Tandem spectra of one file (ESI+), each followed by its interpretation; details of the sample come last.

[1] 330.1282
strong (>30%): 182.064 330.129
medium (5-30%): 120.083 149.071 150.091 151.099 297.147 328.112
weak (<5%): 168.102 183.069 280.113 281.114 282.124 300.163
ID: Formula C17H19N3O2S, ion [M+H]+. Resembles Ufiprazole (COc1ccc2nc(SCc3ncc(C)c(OC)c3C)[nH]c2c1) but not peak for peak; possibly an isomer. Compound class: Organoheterocyclic compounds > Benzimidazoles. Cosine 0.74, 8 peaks. Retention 2.9 min.
Annotated peaks: 330.129 precursor; 182.064 C9H12NOS+; 168.102 C9H14NO2+; 150.091 C9H12NO+; 149.071 C8H9N2O+; 120.083 C5H14NS+

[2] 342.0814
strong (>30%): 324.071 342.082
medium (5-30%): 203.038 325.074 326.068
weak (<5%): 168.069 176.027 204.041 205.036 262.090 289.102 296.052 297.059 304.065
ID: [M+H]+ of alpha-Hydroxymidazolam (C18H13ClFN3O); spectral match. OCc1ncc2n1-c1ccc(Cl)cc1C(c1ccccc1F)=NC2 A positional isomer or stereoisomer could give the same spectrum. Retention 3.0 min.
Annotated peaks: 342.082 precursor; 324.071 C18H12ClFN3+; 297.059 C17H11ClFN2+

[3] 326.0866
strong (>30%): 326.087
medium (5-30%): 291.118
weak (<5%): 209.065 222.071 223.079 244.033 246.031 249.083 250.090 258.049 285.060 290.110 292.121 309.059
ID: Neutral formula C18H13ClFN3 ([M+H]+); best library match Midazolam, SMILES c1(C2=NCc3cnc(C)n3-c3ccc(Cl)cc32)ccccc1F. Retention 3.0 min.
Annotated peaks: 326.087 precursor; 309.059 C18H11ClFN2+; 290.110 C18H13FN3+; 285.060 C16H11ClFN2+; 258.049 C15H10ClFN+; 249.083 C16H10FN2+; 244.033 C14H8ClFN+; 222.071 C15H9FN+

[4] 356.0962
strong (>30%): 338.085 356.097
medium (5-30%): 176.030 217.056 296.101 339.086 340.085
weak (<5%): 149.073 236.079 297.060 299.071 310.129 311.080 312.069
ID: C19H16ClFN3O+; most likely C19H15ClFN3O as [M+H]+. No structure assigned. Class: Benzodiazepines. Retention 3.0 min.
Annotated peaks: 356.097 precursor; 338.085 C19H14ClFN3+; 312.069 C17H12ClFN3+; 299.071 C17H13ClFN2+; 297.060 C17H11ClFN2+; 236.079 C14H10N3O+
Ranked candidates for C19H15ClFN3O [M+H]+: Cc1nc(CO)c2n1-c1ccc(Cl)cc1C(c1ccccc1F)=NC2 0.15; Cc1c(CO)nc2n1-c1ccc(Cl)cc1C(c1ccccc1F)=NC2 0.10; none of these 0.75

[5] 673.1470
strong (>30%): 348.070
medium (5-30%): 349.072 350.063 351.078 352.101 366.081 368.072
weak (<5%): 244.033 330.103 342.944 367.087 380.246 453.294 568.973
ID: Midazolam, Cc1ncc2n1-c1ccc(Cl)cc1C(c1ccccc1F)=NC2; C18H13ClFN3, [2M+Na]+. No standard was run. Class: Benzodiazepines. Another ion of the same compound would help confirm this. Retention 3.0 min.

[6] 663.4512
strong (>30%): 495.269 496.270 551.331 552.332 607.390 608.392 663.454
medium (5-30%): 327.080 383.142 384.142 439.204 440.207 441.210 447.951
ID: Putatively Tris(2,4-di-tert-butylphenyl)phosphate (C42H63O4P, [M+H]+): CC(C)(C)c1ccc(OP(=O)(Oc2ccc(C(C)(C)C)cc2C(C)(C)C)Oc2ccc(C(C)(C)C)cc2C(C)(C)C)c(C(C)(C)C)c1. (Organic acids and derivatives > Organic phosphoric acids and derivatives). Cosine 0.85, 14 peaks. Retention 6.4 min.
Annotated peaks: 663.454 precursor; 607.390 C38H56O4P+; 551.331 C34H48O4P+; 495.269 C30H40O4P+; 439.204 C26H32O4P+; 383.142 C22H24O4P+

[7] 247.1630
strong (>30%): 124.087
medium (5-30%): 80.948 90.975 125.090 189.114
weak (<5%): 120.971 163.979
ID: Ion formula C12H19N6+; adduct and structure open. Retention 6.9 min.
Annotated peaks: 189.114 C10H13N4+; 124.087 C6H10N3+

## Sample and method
Organism or sample type: Homo sapiens
Acquired on: maXis
Sample: run type: standard
Data set: DrugMetabolism
Keywords: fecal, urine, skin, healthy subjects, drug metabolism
